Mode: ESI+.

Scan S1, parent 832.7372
261.221 | 1 C18H29O+; 275.236 | 2 C19H31O+; 285.241 | 1; 313.273 | 2 C19H37O3+; 339.289 | 1 C21H39O3+; 523.470 | 13 C33H63O4+; 533.456 | 11 C34H61O4+; 535.470 | 13 C34H63O4+; 537.485 | 13 C34H65O4+; 545.455 | 2 C35H61O4+; 547.472 | 4 C35H63O4+; 549.483 | 2; 551.501 | 1 C35H67O4+; 559.471 | 19 C36H63O4+; 561.486 | 11 C36H65O4+; 563.501 | 5 C36H67O4+; 573.486 | 16 C37H65O4+; 575.502 | 16 C37H67O4+; 577.516 | 8 C37H69O4+; 587.503 | 4 C38H67O4+; 589.517 | 2 C38H69O4+; 591.533 | 1 C38H71O4+; 601.514 | 1; 603.533 | 11 C39H71O4+; 797.700 | 2 C52H93O5+ (H2O + NH3 lost); 815.709 | 6 C52H95O6+ (NH3 lost); 830.080 | 1; 832.735 | 100 precursor
[M+NH4]+ of TG 49:3, C52H94O6 (rule-based lipid annotation). RT 10.0 min.

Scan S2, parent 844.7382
211.206 | 2; 237.221 | 2; 243.211 | 1; 245.226 | 2; 261.221 | 5 C18H29O+; 263.237 | 7 C18H31O+; 285.242 | 3; 311.257 | 3; 313.273 | 1; 317.247 | 2; 319.263 | 2; 337.273 | 3; 339.288 | 3; 521.456 | 2; 525.465 | 1; 545.454 | 34 C35H61O4+; 547.468 | 89; 549.486 | 36 C35H65O4+; 571.470 | 32 C37H63O4+; 573.484 | 74; 575.500 | 23; 599.499 | 70; 601.516 | 17; 603.532 | 7 C39H71O4+; 809.699 | 10 C53H93O5+ (H2O + NH3 lost); 827.708 | 66; 842.037 | 4; 844.732 | 100 precursor
Lipid: TG 50:4 (C53H94O6, [M+NH4]+). RT 9.9 min.

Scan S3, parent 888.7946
88.114 | 13; 265.254 | 1; 277.217 | 1; 339.290 | 4; 571.470 | 2; 573.483 | 3; 575.503 | 63 C37H67O4+; 577.518 | 100 C37H69O4+; 589.483 | 9 C37H65O5+; 591.496 | 2; 601.519 | 37 C39H69O4+; 603.534 | 58 C39H71O4+; 615.498 | 7; 853.722 | 2; 871.735 | 35; 885.915 | 1
Ion formula C56H106NO6+; adduct and structure open. Estimated probability 0.91. RT 9.9 min.

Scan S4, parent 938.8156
88.114 | 22; 339.287 | 5; 547.469 | 11; 549.486 | 100 C35H65O4+; 575.499 | 3; 577.521 | 4 C37H69O4+; 601.517 | 28 C39H69O4+; 603.532 | 46 C39H71O4+; 613.478 | 3; 615.495 | 4; 617.513 | 4; 623.501 | 9 C41H67O4+; 625.518 | 26 C41H69O4+; 627.532 | 83 C41H71O4+; 629.550 | 20 C41H73O4+; 639.496 | 7 C41H67O5+; 651.538 | 5 C43H71O4+; 653.548 | 3; 665.514 | 3; 903.745 | 7; 921.751 | 50
Ion formula C60H108NO6+; adduct and structure open. Likely class: Glycerolipids. Estimated probability 0.98. RT 9.8 min.

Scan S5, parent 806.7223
313.275 | 2 C19H37O3+; 339.289 | 1; 505.424 | 1; 507.440 | 10 C32H59O4+; 509.454 | 8 C32H61O4+; 519.439 | 2 C33H59O4+; 521.454 | 2 C33H61O4+; 523.475 | 1; 533.456 | 20 C34H61O4+; 535.473 | 7 C34H63O4+; 537.491 | 3 C34H65O4+; 547.471 | 8 C35H63O4+; 549.488 | 12 C35H65O4+; 551.503 | 7 C35H67O4+; 561.486 | 5 C36H65O4+; 563.500 | 4; 565.520 | 1; 575.501 | 3 C37H67O4+; 577.518 | 34 C37H69O4+; 589.516 | 1; 591.534 | 2 C38H71O4+; 603.532 | 1; 605.546 | 1; 789.706 | 1; 806.723 | 100 precursor
triacylglycerol; TG 47:2; C50H92O6; [M+NH4]+. RT 10.0 min.

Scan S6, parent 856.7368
243.209 | 1; 261.223 | 1 C18H29O+; 263.237 | 1; 275.236 | 1; 299.256 | 1; 311.259 | 1; 313.274 | 1; 337.274 | 1 C21H37O3+; 339.290 | 1; 535.475 | 1 C34H63O4+; 547.468 | 5; 557.453 | 2; 559.470 | 14 C36H63O4+; 561.486 | 17 C36H65O4+; 563.503 | 1 C36H67O4+; 571.470 | 2 C37H63O4+; 573.487 | 1 C37H65O4+; 575.500 | 7; 583.472 | 2 C38H63O4+; 585.487 | 3 C38H65O4+; 587.504 | 1 C38H67O4+; 597.486 | 13 C39H65O4+; 599.502 | 5 C39H67O4+; 601.518 | 3 C39H69O4+; 627.533 | 1; 821.697 | 1; 839.710 | 13 C54H95O6+ (NH3 lost); 856.736 | 100 precursor
triacylglycerol; TG 51:5; C54H94O6; [M+NH4]+. RT 9.9 min.

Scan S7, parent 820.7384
95.087 | 1; 123.118 | 1; 135.117 | 1; 211.206 | 3; 237.222 | 2; 239.237 | 4; 245.227 | 2; 263.237 | 8 C18H31O+; 265.253 | 2; 285.244 | 3; 311.259 | 1; 313.275 | 4; 319.264 | 1; 339.290 | 1; 519.438 | 2; 521.454 | 65 C33H61O4+; 523.469 | 82; 545.725 | 2; 547.469 | 100; 549.485 | 79 C35H65O4+; 551.504 | 2; 575.500 | 90; 577.516 | 39; 603.534 | 15 C39H71O4+; 785.698 | 3; 803.710 | 14 C51H95O6+ (NH3 lost); 818.115 | 5; 820.734 | 76 precursor
Level 3: TG 48:2 | C51H94O6 | [M+NH4]+. RT 10.1 min.

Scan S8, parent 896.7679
243.211 | 2; 245.226 | 2; 261.222 | 5 C18H29O+; 263.238 | 6 C18H31O+; 317.248 | 2; 319.263 | 2; 337.274 | 6 C21H37O3+; 339.289 | 3; 523.452 | 1; 525.466 | 2; 543.475 | 2; 550.491 | 2; 551.494 | 2; 573.486 | 6 C37H65O4+; 597.485 | 43 C39H65O4+; 599.500 | 86; 601.515 | 43; 603.533 | 2; 615.498 | 2; 617.512 | 2; 623.494 | 1; 625.516 | 4; 767.622 | 2; 781.639 | 2; 861.732 | 11 C57H97O5+ (H2O + NH3 lost); 879.739 | 81; 893.901 | 4; 896.766 | 100 precursor
Level 3: TG 54:6 | C57H98O6 | [M+NH4]+. RT 10.0 min.

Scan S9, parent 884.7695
257.227 | 1; 261.220 | 1; 263.237 | 1; 275.237 | 3 C19H31O+; 313.275 | 2 C19H37O3+; 337.273 | 2 C21H37O3+; 339.290 | 1; 561.486 | 2 C36H65O4+; 563.503 | 2 C36H67O4+; 573.484 | 1; 575.503 | 27 C37H67O4+; 577.519 | 1; 585.487 | 5 C38H65O4+; 587.502 | 14 C38H67O4+; 589.518 | 12 C38H69O4+; 591.535 | 1; 597.487 | 6 C39H65O4+; 599.503 | 7 C39H67O4+; 601.517 | 2 C39H69O4+; 603.535 | 2 C39H71O4+; 611.502 | 5 C40H67O4+; 613.517 | 2 C40H69O4+; 625.520 | 2 C41H69O4+; 849.730 | 1 C56H97O5+ (H2O + NH3 lost); 866.831 | 3; 867.742 | 12 C56H99O6+ (NH3 lost); 881.937 | 1; 884.768 | 100 precursor
Level 3: TG 53:5 | C56H98O6 | [M+NH4]+. RT 10.1 min.

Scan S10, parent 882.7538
135.117 | 1; 149.132 | 1 C11H17+; 163.148 | 1; 177.165 | 1 C13H21+; 197.080 | 10 C10H13O4+; 198.084 | 5; 199.085 | 1; 237.111 | 1 C13H17O4+; 261.221 | 1; 275.237 | 2 C19H31O+; 313.275 | 1 C19H37O3+; 335.258 | 1; 337.274 | 1 C21H37O3+; 561.486 | 1 C36H65O4+; 573.485 | 18 C37H65O4+; 583.470 | 2 C38H63O4+; 585.486 | 7 C38H65O4+; 587.502 | 9 C38H67O4+; 589.521 | 1 C38H69O4+; 597.487 | 5 C39H65O4+; 599.503 | 2 C39H67O4+; 601.516 | 4 C39H69O4+; 609.490 | 2 C40H65O4+; 611.500 | 2 C40H67O4+; 623.505 | 1; 847.696 | 2; 865.705 | 22; 882.744 | 100
triacylglycerol; TG 53:6; C56H96O6; [M+NH4]+. RT 9.9 min.

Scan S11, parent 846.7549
95.087 | 1; 123.118 | 2; 135.117 | 2; 219.211 | 1; 237.221 | 5 C16H29O+; 239.237 | 3; 245.227 | 4; 263.237 | 12 C18H31O+; 265.252 | 3; 285.243 | 2; 311.258 | 3; 313.274 | 7 C19H37O3+; 319.263 | 2; 337.274 | 3; 339.289 | 2; 547.469 | 62; 549.485 | 100; 551.506 | 3; 571.659 | 1; 573.484 | 96; 575.499 | 88; 577.514 | 15; 601.515 | 60; 603.531 | 5; 811.715 | 9 C53H95O5+ (H2O + NH3 lost); 829.724 | 48 C53H97O6+ (NH3 lost); 844.050 | 7; 846.749 | 77 precursor
Lipid: TG 50:3 (C53H96O6, [M+NH4]+). RT 10.1 min.

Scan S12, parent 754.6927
88.113 | 1; 211.202 | 1; 239.235 | 1; 453.392 | 3 C28H53O4+; 467.407 | 4 C29H55O4+; 481.425 | 49 C30H57O4+; 495.440 | 16 C31H59O4+; 509.455 | 24 C32H61O4+; 523.471 | 9 C33H63O4+; 537.485 | 11; 551.505 | 25 C35H67O4+; 565.513 | 3; 579.533 | 4 C37H71O4+; 754.690 | 100 precursor
[M+NH4]+ of TG 43:0, C46H88O6 (rule-based lipid annotation). RT 9.9 min.

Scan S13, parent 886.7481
275.201 | 1; 313.274 | 3; 339.290 | 1; 549.485 | 2; 573.487 | 2; 575.501 | 63 C37H67O4+; 577.516 | 100 C37H69O4+; 587.466 | 4 C37H63O5+; 589.478 | 2; 599.500 | 4; 601.519 | 2; 603.533 | 3; 613.480 | 9 C39H65O5+; 851.709 | 5 C55H95O6+ (H2O + NH3 lost); 869.720 | 41 C55H97O7+ (NH3 lost); 886.745 | 78 precursor
Ion formula probably C55H100NO7+. RT 9.8 min.

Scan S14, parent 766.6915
239.239 | 1; 285.242 | 1; 313.275 | 3 C19H37O3+; 465.392 | 2 C29H53O4+; 467.409 | 10 C29H55O4+; 479.417 | 1; 493.425 | 50 C31H57O4+; 495.439 | 10 C31H59O4+; 521.456 | 12 C33H61O4+; 523.470 | 13 C33H63O4+; 537.488 | 1; 549.485 | 7; 551.503 | 38 C35H67O4+; 565.515 | 2; 577.520 | 10 C37H69O4+; 579.531 | 2; 605.548 | 1; 749.664 | 1; 766.691 | 100 precursor
Lipid: TG 44:1 (C47H88O6, [M+NH4]+). RT 9.8 min.

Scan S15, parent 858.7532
243.210 | 1; 261.222 | 2 C18H29O+; 263.238 | 1; 275.237 | 1 C19H31O+; 299.258 | 1; 311.258 | 1; 313.276 | 1 C19H37O3+; 337.273 | 1; 339.289 | 2 C21H39O3+; 535.470 | 1; 549.488 | 11 C35H65O4+; 559.472 | 13 C36H63O4+; 561.487 | 26 C36H65O4+; 563.502 | 21 C36H67O4+; 571.473 | 2 C37H63O4+; 573.487 | 9 C37H65O4+; 575.501 | 5 C37H67O4+; 577.517 | 7 C37H69O4+; 585.487 | 12 C38H65O4+; 587.503 | 7 C38H67O4+; 589.517 | 2 C38H69O4+; 599.502 | 21 C39H67O4+; 601.518 | 9 C39H69O4+; 603.534 | 2 C39H71O4+; 823.711 | 3; 841.724 | 17; 856.014 | 1; 858.751 | 100 precursor
Lipid: TG 51:4 (C54H96O6, [M+NH4]+). RT 10.1 min.

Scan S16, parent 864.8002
88.114 | 37; 549.486 | 4 C35H65O4+; 551.502 | 27 C35H67O4+; 565.482 | 2; 575.504 | 2; 577.518 | 100 C37H69O4+; 579.532 | 5 C37H71O4+; 584.474 | 1; 591.498 | 5; 605.549 | 9 C39H73O4+; 847.733 | 9
Ion formula C54H106NO6+; adduct and structure open. Likely class: Glycerolipids. Estimated probability 0.98. RT 10.0 min.

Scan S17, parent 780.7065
479.406 | 2; 481.423 | 22 C30H57O4+; 493.427 | 2 C31H57O4+; 495.438 | 4; 507.440 | 32 C32H59O4+; 509.453 | 13; 521.455 | 14 C33H61O4+; 523.468 | 2; 535.469 | 12; 537.484 | 5; 549.486 | 8 C35H65O4+; 551.503 | 1; 563.503 | 8 C36H67O4+; 565.516 | 1; 577.518 | 27 C37H69O4+; 579.538 | 1; 591.535 | 1; 605.550 | 3 C39H73O4+; 745.622 | 1; 763.682 | 1 C48H91O6+ (NH3 lost); 778.214 | 1; 780.704 | 100 precursor
triacylglycerol; TG 45:1; C48H90O6; [M+NH4]+. RT 9.9 min.

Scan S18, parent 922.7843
201.164 | 1; 203.179 | 3 C15H23+; 215.180 | 1; 263.237 | 1; 265.252 | 1; 269.227 | 4 C20H29+; 287.237 | 6 C20H31O+; 295.242 | 2; 313.257 | 6; 337.274 | 6 C21H37O3+; 339.289 | 6 C21H39O3+; 547.471 | 1; 549.485 | 3 C35H65O4+; 573.488 | 3 C37H65O4+; 575.501 | 27 C37H67O4+; 577.515 | 1; 599.502 | 8 C39H67O4+; 601.516 | 56 C39H69O4+; 603.531 | 4; 623.502 | 25 C41H67O4+; 625.517 | 36 C41H69O4+; 627.534 | 3 C41H71O4+; 649.518 | 26 C43H69O4+; 651.532 | 4 C43H71O4+; 887.747 | 4 C59H99O5+ (H2O + NH3 lost); 905.757 | 42 C59H101O6+ (NH3 lost); 919.833 | 3; 922.781 | 100 precursor
triacylglycerol; TG 56:7; C59H100O6; [M+NH4]+. RT 10.1 min.

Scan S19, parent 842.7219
163.149 | 1; 243.209 | 1; 261.221 | 3 C18H29O+; 263.237 | 1; 285.243 | 1; 311.257 | 1; 317.248 | 1; 337.274 | 2 C21H37O3+; 339.290 | 1; 519.436 | 1; 521.454 | 1; 543.438 | 6; 545.455 | 26 C35H61O4+; 547.471 | 35 C35H63O4+; 549.486 | 3 C35H65O4+; 569.454 | 8 C37H61O4+; 571.470 | 18 C37H63O4+; 573.486 | 11 C37H65O4+; 575.502 | 7 C37H67O4+; 597.486 | 20 C39H65O4+; 599.502 | 9 C39H67O4+; 601.518 | 9 C39H69O4+; 603.534 | 1; 807.681 | 4; 825.694 | 23 C53H93O6+ (NH3 lost); 840.028 | 1; 842.718 | 100 precursor
triacylglycerol; TG 50:5; C53H92O6; [M+NH4]+. RT 9.7 min.

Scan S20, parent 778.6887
193.018 | 1; 209.010 | 1; 221.049 | 6; 237.045 | 2; 461.295 | 2; 473.331 | 8; 477.400 | 1; 479.413 | 11 C30H55O4+; 491.336 | 2; 505.425 | 16 C32H57O4+; 507.442 | 2 C32H59O4+; 522.530 | 1; 523.471 | 3 C33H63O4+; 533.456 | 1; 537.489 | 1; 549.489 | 3 C35H65O4+; 551.504 | 3 C35H67O4+; 565.520 | 1; 577.519 | 35 C37H69O4+; 591.530 | 1; 713.586 | 1; 725.606 | 4; 731.583 | 2; 743.620 | 34; 760.638 | 1; 760.745 | 1; 761.633 | 5; 778.683 | 100
Lipid: TG 45:2 (C48H88O6, [M+NH4]+). RT 9.8 min.

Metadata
Organism: Homo sapiens
Study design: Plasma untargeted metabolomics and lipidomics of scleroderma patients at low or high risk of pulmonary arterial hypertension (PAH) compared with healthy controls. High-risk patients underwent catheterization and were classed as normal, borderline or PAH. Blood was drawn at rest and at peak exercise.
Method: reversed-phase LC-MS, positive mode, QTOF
Treatment: rest
Clinical group: scleroderma, low risk of PAH
Material: plasma
Dataset: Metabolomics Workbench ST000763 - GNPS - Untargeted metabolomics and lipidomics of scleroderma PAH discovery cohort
